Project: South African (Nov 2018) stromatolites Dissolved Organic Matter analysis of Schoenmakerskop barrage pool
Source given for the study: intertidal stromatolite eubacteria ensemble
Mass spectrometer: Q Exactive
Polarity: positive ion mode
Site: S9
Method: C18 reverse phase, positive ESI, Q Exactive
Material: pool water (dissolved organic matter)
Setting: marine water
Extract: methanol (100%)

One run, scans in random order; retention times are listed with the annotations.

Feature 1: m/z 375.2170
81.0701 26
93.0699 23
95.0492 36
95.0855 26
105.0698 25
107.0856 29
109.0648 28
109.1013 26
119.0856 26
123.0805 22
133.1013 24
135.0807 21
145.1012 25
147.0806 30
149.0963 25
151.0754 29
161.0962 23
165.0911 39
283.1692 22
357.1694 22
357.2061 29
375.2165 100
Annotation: The ion is C22H31O5+. Estimated probability 1.00. Observed at 8.5 min.
Assigned peaks: 81.0701 = C6H9+; 93.0699 = C7H9+; 95.0492 = C6H7O+; 95.0855 = C7H11+; 105.0698 = C8H9+; 107.0856 = C8H11+; 109.0648 = C7H9O+; 109.1013 = C8H13+; 119.0856 = C9H11+; 123.0805 = C8H11O+; 133.1013 = C10H13+; 135.0807 = C9H11O+; 145.1012 = C11H13+; 147.0806 = C10H11O+; 149.0963 = C10H13O+; 151.0754 = C9H11O2+; 161.0962 = C11H13O+; 165.0911 = C10H13O2+; 283.1692 = C19H23O2+ loss of C3H8O3; 357.2061 = C22H29O4+ loss of H2O; 375.2165 = C22H31O5+ precursor

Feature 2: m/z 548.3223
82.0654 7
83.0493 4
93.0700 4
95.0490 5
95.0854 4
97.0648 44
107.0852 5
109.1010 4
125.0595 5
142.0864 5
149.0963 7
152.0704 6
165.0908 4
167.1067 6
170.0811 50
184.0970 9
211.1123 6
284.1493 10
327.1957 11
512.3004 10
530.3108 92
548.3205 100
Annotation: The ion is C30H46NO8+. Estimated probability 0.98. Observed at 9.0 min.
Assigned peaks: 82.0654 = C5H8N+; 83.0493 = C5H7O+; 93.0700 = C7H9+; 95.0490 = C6H7O+; 95.0854 = C7H11+; 97.0648 = C6H9O+; 107.0852 = C8H11+; 109.1010 = C8H13+; 125.0595 = C7H9O2+; 142.0864 = C7H12NO2+; 149.0963 = C10H13O+; 152.0704 = C8H10NO2+; 165.0908 = C10H13O2+; 167.1067 = C10H15O2+; 170.0811 = C8H12NO3+; 184.0970 = C9H14NO3+; 211.1123 = C15H15O+; 284.1493 = C14H22NO5+; 327.1957 = C21H27O3+; 512.3004 = C30H42NO6+ loss of 2 H2O; 530.3108 = C30H44NO7+ loss of H2O; 548.3205 = C30H46NO8+ precursor

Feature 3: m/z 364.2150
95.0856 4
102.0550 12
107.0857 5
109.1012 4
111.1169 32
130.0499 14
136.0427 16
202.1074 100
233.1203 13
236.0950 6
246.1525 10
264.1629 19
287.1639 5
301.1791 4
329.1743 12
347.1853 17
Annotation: Level 4: C17H33NO5S | [M+H]+. Observed at 8.4 min.
Assigned peaks: 95.0856 = C7H11+; 102.0550 = C4H8NO2+; 107.0857 = C8H11+; 109.1012 = C8H13+; 111.1169 = C8H15+; 130.0499 = C5H8NO3+; 136.0427 = C4H10NO2S+; 202.1074 = C9H16NO4+; 233.1203 = C11H21O3S+; 236.0950 = C9H18NO4S+; 246.1525 = C12H24NO2S+; 264.1629 = C12H26NO3S+

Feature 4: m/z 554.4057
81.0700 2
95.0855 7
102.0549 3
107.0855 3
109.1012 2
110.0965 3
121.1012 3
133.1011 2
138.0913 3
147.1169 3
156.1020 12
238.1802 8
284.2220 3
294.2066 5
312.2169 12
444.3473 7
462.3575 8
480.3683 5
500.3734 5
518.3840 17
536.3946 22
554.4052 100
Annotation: The ion is C31H56NO7+. Estimated probability 0.91. Observed at 8.4 min.
Assigned peaks: 81.0700 = C6H9+; 95.0855 = C7H11+; 102.0549 = C4H8NO2+; 107.0855 = C8H11+; 109.1012 = C8H13+; 110.0965 = C7H12N+; 121.1012 = C9H13+; 133.1011 = C10H13+; 138.0913 = C8H12NO+; 147.1169 = C11H15+; 156.1020 = C8H14NO2+; 238.1802 = C14H24NO2+; 284.2220 = C16H30NO3+; 294.2066 = C17H28NO3+; 312.2169 = C17H30NO4+; 444.3473 = C28H46NO3+; 462.3575 = C28H48NO4+ loss of C3H8O3; 480.3683 = C28H50NO5+ loss of C3H6O2; 500.3734 = C31H50NO4+ loss of 3 H2O; 518.3840 = C31H52NO5+ loss of 2 H2O; 536.3946 = C31H54NO6+ loss of H2O; 554.4052 = C31H56NO7+ precursor

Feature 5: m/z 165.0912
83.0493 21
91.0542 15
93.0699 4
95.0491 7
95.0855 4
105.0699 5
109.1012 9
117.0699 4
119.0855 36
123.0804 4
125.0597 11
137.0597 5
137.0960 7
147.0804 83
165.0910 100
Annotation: The ion is C10H13O2+. Estimated probability 1.00. Observed at 8.7 min.
Assigned peaks: 83.0493 = C5H7O+ loss of C5H6O; 91.0542 = C7H7+ loss of C3H6O2; 93.0699 = C7H9+ loss of C3H4O2; 95.0491 = C6H7O+ loss of C4H6O; 95.0855 = C7H11+ loss of C3H2O2; 105.0699 = C8H9+ loss of C2H4O2; 109.1012 = C8H13+ loss of C2O2; 117.0699 = C9H9+ loss of CH4O2; 119.0855 = C9H11+ loss of CH2O2; 123.0804 = C8H11O+ loss of C2H2O; 125.0597 = C7H9O2+ loss of C3H4; 137.0597 = C8H9O2+ loss of C2H4; 137.0960 = C9H13O+ loss of CO; 147.0804 = C10H11O+ loss of H2O; 165.0910 = C10H13O2+ precursor

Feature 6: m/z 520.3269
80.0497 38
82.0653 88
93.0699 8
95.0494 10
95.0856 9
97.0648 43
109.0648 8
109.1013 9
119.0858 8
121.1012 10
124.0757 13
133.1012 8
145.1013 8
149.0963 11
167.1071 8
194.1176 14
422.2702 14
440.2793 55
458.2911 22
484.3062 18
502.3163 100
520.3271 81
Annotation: The ion is C29H46NO7+. Estimated probability 1.00. Observed at 9.0 min.
Assigned peaks: 80.0497 = C5H6N+; 82.0653 = C5H8N+; 93.0699 = C7H9+; 95.0494 = C6H7O+; 95.0856 = C7H11+; 97.0648 = C6H9O+; 109.0648 = C7H9O+; 109.1013 = C8H13+; 119.0858 = C9H11+; 121.1012 = C9H13+; 124.0757 = C7H10NO+; 133.1012 = C10H13+; 145.1013 = C11H13+; 149.0963 = C10H13O+; 167.1071 = C10H15O2+; 194.1176 = C11H16NO2+; 422.2702 = C27H36NO3+ loss of C2H10O4; 440.2793 = C27H38NO4+ loss of C2H8O3; 458.2911 = C27H40NO5+ loss of C2H6O2; 484.3062 = C29H42NO5+ loss of 2 H2O; 502.3163 = C29H44NO6+ loss of H2O; 520.3271 = C29H46NO7+ precursor

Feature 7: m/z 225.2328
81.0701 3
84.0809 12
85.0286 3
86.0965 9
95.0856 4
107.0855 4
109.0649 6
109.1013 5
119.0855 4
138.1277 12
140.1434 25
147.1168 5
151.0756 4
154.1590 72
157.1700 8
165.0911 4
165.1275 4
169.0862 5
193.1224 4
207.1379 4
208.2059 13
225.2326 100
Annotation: Ion C14H29N2+, likely [M+H]+ of C14H28N2; structure open. Estimated probability 0.90. Observed at 8.7 min.
Assigned peaks: 81.0701 = C6H9+; 84.0809 = C5H10N+; 86.0965 = C5H12N+; 95.0856 = C7H11+; 107.0855 = C8H11+; 109.1013 = C8H13+; 119.0855 = C9H11+; 138.1277 = C9H16N+ loss of C5H13N; 140.1434 = C9H18N+ loss of C5H11N; 154.1590 = C10H20N+ loss of C4H9N; 157.1700 = C9H21N2+ loss of C5H8; 208.2059 = C14H26N+ loss of NH3; 225.2326 = C14H29N2+ precursor

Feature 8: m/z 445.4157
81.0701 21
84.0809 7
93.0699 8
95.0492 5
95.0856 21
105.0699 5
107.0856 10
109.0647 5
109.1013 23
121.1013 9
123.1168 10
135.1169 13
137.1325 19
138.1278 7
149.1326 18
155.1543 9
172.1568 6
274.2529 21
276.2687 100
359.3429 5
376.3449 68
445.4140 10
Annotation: The ion is C29H53N2O+. Estimated probability 0.97. Observed at 8.7 min.
Assigned peaks: 81.0701 = C6H9+; 84.0809 = C5H10N+; 93.0699 = C7H9+; 95.0492 = C6H7O+; 95.0856 = C7H11+; 105.0699 = C8H9+; 107.0856 = C8H11+; 109.0647 = C7H9O+; 109.1013 = C8H13+; 121.1013 = C9H13+; 123.1168 = C9H15+; 135.1169 = C10H15+; 137.1325 = C10H17+; 138.1278 = C9H16N+; 149.1326 = C11H17+; 155.1543 = C9H19N2+; 274.2529 = C19H32N+; 276.2687 = C19H34N+; 359.3429 = C24H43N2+ loss of C5H10O; 376.3449 = C24H44N2O+•; 445.4140 = C29H53N2O+ precursor

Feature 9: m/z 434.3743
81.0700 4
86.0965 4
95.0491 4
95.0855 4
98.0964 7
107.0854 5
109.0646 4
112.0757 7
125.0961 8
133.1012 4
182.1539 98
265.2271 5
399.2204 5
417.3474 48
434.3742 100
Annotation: Ion C26H48N3O2+, likely [M+H]+ of C26H47N3O2; structure open. Estimated probability 0.86. Observed at 8.8 min.
Assigned peaks: 81.0700 = C6H9+; 86.0965 = C5H12N+; 95.0491 = C6H7O+; 95.0855 = C7H11+; 98.0964 = C6H12N+; 107.0854 = C8H11+; 109.0646 = C7H9O+; 112.0757 = C6H10NO+; 125.0961 = C8H13O+; 133.1012 = C10H13+; 182.1539 = C11H20NO+; 265.2271 = C16H29N2O+; 417.3474 = C26H45N2O2+ loss of NH3; 434.3742 = C26H48N3O2+ precursor

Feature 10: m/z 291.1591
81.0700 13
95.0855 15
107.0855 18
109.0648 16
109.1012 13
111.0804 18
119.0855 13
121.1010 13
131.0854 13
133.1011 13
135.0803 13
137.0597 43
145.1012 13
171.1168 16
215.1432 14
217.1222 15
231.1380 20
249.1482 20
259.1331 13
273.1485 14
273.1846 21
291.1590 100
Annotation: The ion is C17H23O4+. Estimated probability 1.00. Observed at 9.0 min.
Assigned peaks: 81.0700 = C6H9+; 95.0855 = C7H11+; 107.0855 = C8H11+; 109.0648 = C7H9O+; 109.1012 = C8H13+; 111.0804 = C7H11O+; 119.0855 = C9H11+; 121.1010 = C9H13+; 131.0854 = C10H11+; 133.1011 = C10H13+; 135.0803 = C9H11O+; 137.0597 = C8H9O2+; 145.1012 = C11H13+; 171.1168 = C13H15+; 215.1432 = C15H19O+ loss of C2H4O3; 217.1222 = C14H17O2+ loss of C3H6O2; 231.1380 = C15H19O2+ loss of C2H4O2; 249.1482 = C15H21O3+ loss of C2H2O; 259.1331 = C16H19O3+ loss of CH4O; 273.1485 = C17H21O3+ loss of H2O; 291.1590 = C17H23O4+ precursor

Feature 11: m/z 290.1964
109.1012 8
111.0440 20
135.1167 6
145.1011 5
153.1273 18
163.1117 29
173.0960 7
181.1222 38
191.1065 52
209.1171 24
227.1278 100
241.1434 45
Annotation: Level 3: related to the [M+NH4]+ ion of 4-Oxododecanedioic acid, O=C(O)CCCCCCCC(=O)CCC(=O)O, with +C2H4 (+28.0313 Da). 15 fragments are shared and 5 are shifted. So [M+NH4]+ of C14H24O5. The link is tentative. Observed at 9.2 min.
Assigned peaks: 109.1012 = C8H13+; 111.0440 = C6H7O2+; 135.1167 = C10H15+; 145.1011 = C11H13+; 153.1273 = C10H17O+; 163.1117 = C11H15O+; 173.0960 = C12H13O+; 181.1222 = C11H17O2+; 191.1065 = C12H15O2+ loss of C2H13NO3; 209.1171 = C12H17O3+ loss of C2H11NO2; 227.1278 = C12H19O4+ loss of C2H9NO

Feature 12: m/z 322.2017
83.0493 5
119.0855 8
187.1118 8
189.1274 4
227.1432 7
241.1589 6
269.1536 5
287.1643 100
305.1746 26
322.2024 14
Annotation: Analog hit: Psilostachyin B | C=C1C(=O)OC2C1CCC(C)=C1CCC(=O)OC12C | [M+NH4]+ | delta +42.0470 | +C3H6. (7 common, 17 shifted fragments) Formula C18H24O4, [M+NH4]+. The formula is firmer than the structure. Observed at 8.5 min.
Assigned peaks: 119.0855 = C9H11+; 187.1118 = C13H15O+; 189.1274 = C13H17O+; 227.1432 = C16H19O+ loss of C2H9NO3; 241.1589 = C17H21O+ loss of CH7NO3; 269.1536 = C18H21O2+ loss of 2 H2O + NH3; 287.1643 = C18H23O3+ loss of H2O + NH3; 305.1746 = C18H25O4+ loss of NH3; 322.2024 = C18H28NO4+ precursor

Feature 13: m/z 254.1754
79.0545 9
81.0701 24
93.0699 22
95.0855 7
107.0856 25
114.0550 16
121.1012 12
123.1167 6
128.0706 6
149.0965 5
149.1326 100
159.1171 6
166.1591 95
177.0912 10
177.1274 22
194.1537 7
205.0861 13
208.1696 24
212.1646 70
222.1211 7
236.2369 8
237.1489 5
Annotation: Ion C14H24NO3+, likely [M+H]+ of C14H23NO3; structure open. Estimated probability 0.88. Observed at 8.4 min.
Assigned peaks: 79.0545 = C6H7+; 81.0701 = C6H9+; 93.0699 = C7H9+; 95.0855 = C7H11+; 107.0856 = C8H11+; 114.0550 = C5H8NO2+; 121.1012 = C9H13+; 123.1167 = C9H15+; 128.0706 = C6H10NO2+; 149.0965 = C10H13O+; 149.1326 = C11H17+; 159.1171 = C12H15+ loss of C2H9NO3; 166.1591 = C11H20N+ loss of C3H4O3; 177.0912 = C11H13O2+ loss of C3H11NO; 177.1274 = C12H17O+ loss of C2H7NO2; 194.1537 = C12H20NO+ loss of C2H4O2; 208.1696 = C13H22NO+ loss of CH2O2; 212.1646 = C12H22NO2+ loss of C2H2O; 237.1489 = C14H21O3+ loss of NH3

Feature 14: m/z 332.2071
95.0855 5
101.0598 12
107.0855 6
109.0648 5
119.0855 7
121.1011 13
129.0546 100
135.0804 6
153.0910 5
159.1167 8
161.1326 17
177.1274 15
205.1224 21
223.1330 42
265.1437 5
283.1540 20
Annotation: Best ion formula, uncertain: C16H30NO6+. Estimated probability 0.59. Observed at 8.4 min.
Assigned peaks: 95.0855 = C7H11+; 101.0598 = C5H9O2+; 107.0855 = C8H11+; 109.0648 = C7H9O+; 119.0855 = C9H11+; 121.1011 = C9H13+; 129.0546 = C6H9O3+; 135.0804 = C9H11O+; 153.0910 = C9H13O2+; 159.1167 = C12H15+; 161.1326 = C12H17+; 177.1274 = C12H17O+; 205.1224 = C13H17O2+; 223.1330 = C13H19O3+; 265.1437 = C15H21O4+ loss of CH9NO2; 283.1540 = C15H23O5+ loss of CH7NO

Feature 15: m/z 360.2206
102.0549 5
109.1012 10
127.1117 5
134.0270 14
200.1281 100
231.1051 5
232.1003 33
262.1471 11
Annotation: Best ion formula, uncertain: C18H34NO4S+. Estimated probability 0.67. Observed at 8.6 min.
Assigned peaks: 102.0549 = C4H8NO2+; 109.1012 = C8H13+; 127.1117 = C8H15O+; 134.0270 = C4H8NO2S+; 200.1281 = C10H18NO3+; 231.1051 = C11H19O3S+; 232.1003 = C10H18NO3S+; 262.1471 = C12H24NO3S+ loss of C6H10O

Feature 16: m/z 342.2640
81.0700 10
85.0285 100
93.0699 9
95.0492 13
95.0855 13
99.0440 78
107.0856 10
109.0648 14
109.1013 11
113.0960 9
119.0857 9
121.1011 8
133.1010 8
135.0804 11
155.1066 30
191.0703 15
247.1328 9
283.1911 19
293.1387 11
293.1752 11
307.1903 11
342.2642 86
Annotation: The ion is C19H36NO4+. Likely class: Fatty Acyls. Estimated probability 1.00. Observed at 8.8 min.
Assigned peaks: 81.0700 = C6H9+; 85.0285 = C4H5O2+; 93.0699 = C7H9+; 95.0492 = C6H7O+; 95.0855 = C7H11+; 99.0440 = C5H7O2+; 107.0856 = C8H11+; 109.0648 = C7H9O+; 109.1013 = C8H13+; 113.0960 = C7H13O+; 119.0857 = C9H11+; 121.1011 = C9H13+; 133.1010 = C10H13+; 135.0804 = C9H11O+; 155.1066 = C9H15O2+; 283.1911 = C16H27O4+ loss of C3H9N; 342.2642 = C19H36NO4+ precursor

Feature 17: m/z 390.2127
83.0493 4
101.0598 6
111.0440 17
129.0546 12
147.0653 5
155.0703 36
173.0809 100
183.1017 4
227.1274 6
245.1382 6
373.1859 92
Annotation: Ion C18H32NO8+, likely [M+NH4]+ of C18H28O8; structure open. Likely class: Carboxylic acids and derivatives. Estimated probability 0.99. Observed at 8.8 min.
Assigned peaks: 83.0493 = C5H7O+; 101.0598 = C5H9O2+; 111.0440 = C6H7O2+; 129.0546 = C6H9O3+; 147.0653 = C6H11O4+; 155.0703 = C8H11O3+; 173.0809 = C8H13O4+; 183.1017 = C10H15O3+; 227.1274 = C12H19O4+; 245.1382 = C12H21O5+; 373.1859 = C18H29O8+ loss of NH3
Chance of each structure for C18H28O8 [M+NH4]+: O=C1CCCCC(=O)OCCOC(=O)CCCCC(=O)OCCCCO1 (in silico) 0.11; something else 0.89

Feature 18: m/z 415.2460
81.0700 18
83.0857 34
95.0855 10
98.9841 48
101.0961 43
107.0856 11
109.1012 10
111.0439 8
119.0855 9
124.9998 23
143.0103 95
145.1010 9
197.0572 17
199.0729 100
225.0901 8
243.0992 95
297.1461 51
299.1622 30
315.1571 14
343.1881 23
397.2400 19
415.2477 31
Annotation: [M+H]+ of C18H39O8P; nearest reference CCCCOCCOP(=O)(OCCOCCCC)OCCOCCC(C)O, or a close isomer. Observed at 9.1 min.
Assigned peaks: 81.0700 = C6H9+; 83.0857 = C6H11+; 98.9841 = H4O4P+; 101.0961 = C6H13O+; 124.9998 = C2H6O4P+; 143.0103 = C2H8O5P+; 197.0572 = C6H14O5P+; 199.0729 = C6H16O5P+; 243.0992 = C8H20O6P+; 297.1461 = C12H26O6P+; 299.1622 = C12H28O6P+; 315.1571 = C12H28O7P+; 343.1881 = C14H32O7P+ loss of C4H8O; 415.2477 = C18H40O8P+ precursor

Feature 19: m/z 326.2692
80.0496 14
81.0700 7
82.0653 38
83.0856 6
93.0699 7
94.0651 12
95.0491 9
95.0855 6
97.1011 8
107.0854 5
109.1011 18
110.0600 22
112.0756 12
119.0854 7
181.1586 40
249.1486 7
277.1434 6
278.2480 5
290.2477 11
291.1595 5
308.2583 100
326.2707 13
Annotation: The ion is C19H36NO3+. Estimated probability 0.99. Observed at 8.9 min.
Assigned peaks: 80.0496 = C5H6N+; 81.0700 = C6H9+; 82.0653 = C5H8N+; 83.0856 = C6H11+; 93.0699 = C7H9+; 94.0651 = C6H8N+; 95.0491 = C6H7O+; 95.0855 = C7H11+; 97.1011 = C7H13+; 107.0854 = C8H11+; 109.1011 = C8H13+; 110.0600 = C6H8NO+; 112.0756 = C6H10NO+; 119.0854 = C9H11+; 181.1586 = C12H21O+; 278.2480 = C18H32NO+ loss of CH4O2; 290.2477 = C19H32NO+ loss of 2 H2O; 308.2583 = C19H34NO2+ loss of H2O; 326.2707 = C19H36NO3+ precursor

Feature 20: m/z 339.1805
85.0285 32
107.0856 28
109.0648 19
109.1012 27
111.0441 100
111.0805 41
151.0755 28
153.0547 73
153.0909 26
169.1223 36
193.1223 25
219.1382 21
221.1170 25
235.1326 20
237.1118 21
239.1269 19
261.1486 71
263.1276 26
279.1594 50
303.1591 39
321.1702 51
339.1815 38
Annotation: The ion is C18H27O6+. Estimated probability 1.00. Observed at 8.6 min.
Assigned peaks: 85.0285 = C4H5O2+; 107.0856 = C8H11+; 109.0648 = C7H9O+; 109.1012 = C8H13+; 111.0441 = C6H7O2+; 111.0805 = C7H11O+; 151.0755 = C9H11O2+; 153.0547 = C8H9O3+; 153.0909 = C9H13O2+; 169.1223 = C10H17O2+; 193.1223 = C12H17O2+; 219.1382 = C14H19O2+; 221.1170 = C13H17O3+; 235.1326 = C14H19O3+; 237.1118 = C13H17O4+; 239.1269 = C13H19O4+; 261.1486 = C16H21O3+ loss of C2H6O3; 263.1276 = C15H19O4+ loss of C3H8O2; 279.1594 = C16H23O4+ loss of C2H4O2; 303.1591 = C18H23O4+ loss of 2 H2O; 321.1702 = C18H25O5+ loss of H2O; 339.1815 = C18H27O6+ precursor

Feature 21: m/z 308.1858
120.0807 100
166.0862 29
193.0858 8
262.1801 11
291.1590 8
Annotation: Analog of Phe-C6:0 (CCCCCC(=O)NC(Cc1ccccc1)C(=O)O); mass difference +44.0262, +C2H4O. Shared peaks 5, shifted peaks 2. Likely C17H25NO4, observed as [M+H]+. The link is tentative. Observed at 8.9 min.
Assigned peaks: 120.0807 = C8H10N+; 166.0862 = C9H12NO2+; 193.0858 = C11H13O3+

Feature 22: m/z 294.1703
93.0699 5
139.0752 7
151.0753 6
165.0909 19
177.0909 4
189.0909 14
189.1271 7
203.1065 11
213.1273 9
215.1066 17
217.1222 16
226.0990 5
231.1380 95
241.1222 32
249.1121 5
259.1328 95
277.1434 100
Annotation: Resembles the [M+NH4]+ spectrum of Ambrosic acid (C=C(C(=O)O)C1CC2(C)C(=O)CCC23OC1CC3C, m/z 282.1700); the precursor differs by +C. 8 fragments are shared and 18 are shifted. That gives C16H20O4 ([M+NH4]+). The link is tentative. Observed at 9.1 min.
Assigned peaks: 93.0699 = C7H9+; 139.0752 = C8H11O2+; 177.0909 = C11H13O2+; 189.0909 = C12H13O2+; 189.1271 = C13H17O+; 213.1273 = C15H17O+ loss of CH7NO3; 231.1380 = C15H19O2+ loss of CH5NO2; 241.1222 = C16H17O2+ loss of 2 H2O + NH3; 259.1328 = C16H19O3+ loss of H2O + NH3; 277.1434 = C16H21O4+ loss of NH3

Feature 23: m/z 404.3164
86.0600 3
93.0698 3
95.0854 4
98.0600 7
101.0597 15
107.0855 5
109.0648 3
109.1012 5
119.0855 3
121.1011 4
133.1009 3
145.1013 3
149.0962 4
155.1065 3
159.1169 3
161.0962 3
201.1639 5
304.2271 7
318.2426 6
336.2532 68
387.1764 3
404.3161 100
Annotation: The ion is C25H42NO3+. Estimated probability 0.97. Observed at 8.6 min.
Assigned peaks: 86.0600 = C4H8NO+; 93.0698 = C7H9+; 95.0854 = C7H11+; 98.0600 = C5H8NO+; 101.0597 = C5H9O2+; 107.0855 = C8H11+; 109.0648 = C7H9O+; 109.1012 = C8H13+; 119.0855 = C9H11+; 121.1011 = C9H13+; 133.1009 = C10H13+; 145.1013 = C11H13+; 149.0962 = C10H13O+; 155.1065 = C9H15O2+; 159.1169 = C12H15+; 161.0962 = C11H13O+; 201.1639 = C15H21+; 304.2271 = C19H30NO2+; 318.2426 = C20H32NO2+ loss of C5H10O; 336.2532 = C20H34NO3+ loss of C5H8; 404.3161 = C25H42NO3+ precursor
